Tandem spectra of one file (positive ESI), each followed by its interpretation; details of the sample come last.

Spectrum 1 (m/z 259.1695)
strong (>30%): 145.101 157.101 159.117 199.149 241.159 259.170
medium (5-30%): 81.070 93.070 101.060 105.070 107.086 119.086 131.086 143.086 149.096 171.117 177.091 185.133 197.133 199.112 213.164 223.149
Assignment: Ion formula C17H23O2+; adduct and structure open. Confidence 1.00. RT 490 s.
Peaks:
81.070 C6H9+
93.070 C7H9+
101.060 C5H9O2+
105.070 C8H9+
107.086 C8H11+
119.086 C9H11+
131.086 C10H11+
143.086 C11H11+
145.101 C11H13+
149.096 C10H13O+
157.101 C12H13+
159.117 C12H15+
171.117 C13H15+ (C4H8O2 lost)
177.091 C11H13O2+ (C6H10 lost)
185.133 C14H17+ (C3H6O2 lost)
197.133 C15H17+ (C2H6O2 lost)
199.112 C14H15O+ (C3H8O lost)
199.149 C15H19+ (C2H4O2 lost)
213.164 C16H21+ (CH2O2 lost)
223.149 C17H19+ (2 H2O lost)
241.159 C17H21O+ (H2O lost)
259.170 C17H23O2+ (precursor)

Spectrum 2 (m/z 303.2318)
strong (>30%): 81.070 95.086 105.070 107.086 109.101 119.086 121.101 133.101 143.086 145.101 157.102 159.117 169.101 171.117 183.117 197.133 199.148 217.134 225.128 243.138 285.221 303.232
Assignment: Ion formula C20H31O2+; adduct and structure open. Confidence 0.98. RT 492 s.
Peaks:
81.070 C6H9+
95.086 C7H11+
105.070 C8H9+
107.086 C8H11+
109.101 C8H13+
119.086 C9H11+
121.101 C9H13+
133.101 C10H13+
143.086 C11H11+
145.101 C11H13+
157.102 C12H13+
159.117 C12H15+
171.117 C13H15+
199.148 C15H19+
285.221 C20H29O+ (H2O lost)
303.232 C20H31O2+ (precursor)

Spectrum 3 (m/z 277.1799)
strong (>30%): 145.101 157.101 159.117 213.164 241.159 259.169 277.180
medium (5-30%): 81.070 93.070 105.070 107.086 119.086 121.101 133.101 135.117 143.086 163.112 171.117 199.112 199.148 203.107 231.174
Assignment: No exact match. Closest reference: Haageanolide, C=C1C(=O)OC2C=C(C)CCC=C(C)C(O)CC12 ([M+H]+ 249.1485), shifted by +28.0313 (+C2H4). So [M+H]+ of C17H24O3. The scaffold is a hypothesis. RT 490 s.
Peaks:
81.070 C6H9+
93.070 C7H9+
105.070 C8H9+
107.086 C8H11+
119.086 C9H11+
121.101 C9H13+
133.101 C10H13+
135.117 C10H15+
143.086 C11H11+
145.101 C11H13+
157.101 C12H13+
159.117 C12H15+
171.117 C13H15+
203.107 C13H15O2+ (C4H10O lost)
213.164 C16H21+ (CH2O2 + H2O lost)
231.174 C16H23O+ (CH2O2 lost)
241.159 C17H21O+ (2 H2O lost)
259.169 C17H23O2+ (H2O lost)
277.180 C17H25O3+ (precursor)

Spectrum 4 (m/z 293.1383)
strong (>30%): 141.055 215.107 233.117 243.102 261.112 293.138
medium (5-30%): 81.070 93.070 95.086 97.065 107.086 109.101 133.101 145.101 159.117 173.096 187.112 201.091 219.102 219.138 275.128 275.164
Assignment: Ion formula C16H21O5+; adduct and structure open. Confidence 1.00. RT 494 s.
Peaks:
81.070 C6H9+
93.070 C7H9+
95.086 C7H11+
97.065 C6H9O+
107.086 C8H11+
109.101 C8H13+
133.101 C10H13+
141.055 C7H9O3+
145.101 C11H13+
159.117 C12H15+
173.096 C12H13O+
187.112 C13H15O+
201.091 C13H13O2+ (C3H8O3 lost)
215.107 C14H15O2+ (C2H6O3 lost)
219.102 C13H15O3+ (C3H6O2 lost)
219.138 C14H19O2+ (C2H2O3 lost)
233.117 C14H17O3+ (C2H4O2 lost)
243.102 C15H15O3+ (CH6O2 lost)
261.112 C15H17O4+ (CH4O lost)
275.128 C16H19O4+ (H2O lost)
293.138 C16H21O5+ (precursor)

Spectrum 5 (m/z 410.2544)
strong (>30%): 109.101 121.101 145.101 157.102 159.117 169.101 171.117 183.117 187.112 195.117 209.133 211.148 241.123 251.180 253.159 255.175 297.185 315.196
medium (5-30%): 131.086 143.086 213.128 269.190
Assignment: C22H36NO6+; most likely C22H32O6 as [M+NH4]+. No structure assigned. Confidence 0.99. RT 488 s.
Peaks:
109.101 C8H13+
121.101 C9H13+
131.086 C10H11+
143.086 C11H11+
145.101 C11H13+
157.102 C12H13+
159.117 C12H15+
169.101 C13H13+
171.117 C13H15+
183.117 C14H15+
187.112 C13H15O+
195.117 C15H15+
209.133 C16H17+
211.148 C16H19+
213.128 C15H17O+
251.180 C19H23+
269.190 C19H25O+
297.185 C20H25O2+
315.196 C20H27O3+ (C2H9NO3 lost)

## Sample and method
Source given for the study: environmental samples
MS platform: Q Exactive
This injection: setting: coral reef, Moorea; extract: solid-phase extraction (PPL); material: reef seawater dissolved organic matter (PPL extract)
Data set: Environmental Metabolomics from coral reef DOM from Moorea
